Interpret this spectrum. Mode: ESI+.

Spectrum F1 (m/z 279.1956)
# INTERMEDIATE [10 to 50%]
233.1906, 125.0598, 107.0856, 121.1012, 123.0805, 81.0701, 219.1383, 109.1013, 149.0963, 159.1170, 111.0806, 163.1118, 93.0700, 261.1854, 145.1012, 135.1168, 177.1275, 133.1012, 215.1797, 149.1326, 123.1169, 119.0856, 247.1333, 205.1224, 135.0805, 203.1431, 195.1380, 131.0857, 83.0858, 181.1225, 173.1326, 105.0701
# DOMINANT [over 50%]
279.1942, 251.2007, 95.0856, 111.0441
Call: Composition C17H27O3+; not identified further. Retention 9.7 min.
Peak assignments: m/z 279.1942 precursor | m/z 261.1854 C17H25O2+ loss of H2O | m/z 251.2007 C16H27O2+ loss of CO | m/z 233.1906 C16H25O+ loss of CH2O2 | m/z 219.1383 C14H19O2+ loss of C3H8O | m/z 215.1797 C16H23+ loss of CH2O2 + H2O | m/z 205.1224 C13H17O2+ loss of C4H10O | m/z 203.1431 C14H19O+ loss of C3H8O2 | m/z 195.1380 C12H19O2+ loss of C5H8O | m/z 181.1225 C11H17O2+ loss of C6H10O | m/z 177.1275 C12H17O+ | m/z 173.1326 C13H17+ | m/z 163.1118 C11H15O+ | m/z 159.1170 C12H15+ | m/z 149.1326 C11H17+ | m/z 149.0963 C10H13O+ | m/z 145.1012 C11H13+ | m/z 135.1168 C10H15+ | m/z 135.0805 C9H11O+ | m/z 131.0857 C10H11+ | m/z 125.0598 C7H9O2+ | m/z 123.1169 C9H15+ | m/z 119.0856 C9H11+ | m/z 111.0806 C7H11O+ | m/z 111.0441 C6H7O2+ | m/z 109.1013 C8H13+ | m/z 107.0856 C8H11+ | m/z 105.0701 C8H9+ | m/z 95.0856 C7H11+ | m/z 93.0700 C7H9+ | m/z 83.0858 C6H11+ | m/z 81.0701 C6H9+

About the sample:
Source given for the study: environmental samples
MS platform: Q Exactive
Study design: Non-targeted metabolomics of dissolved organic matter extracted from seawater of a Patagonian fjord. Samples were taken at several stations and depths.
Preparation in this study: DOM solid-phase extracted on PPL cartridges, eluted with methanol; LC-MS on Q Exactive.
Setting: water depth 2 m
Extract: PPL solid-phase extraction, methanol
Material: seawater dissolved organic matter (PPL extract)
Title: DOM - Patagonia Fjord
Repository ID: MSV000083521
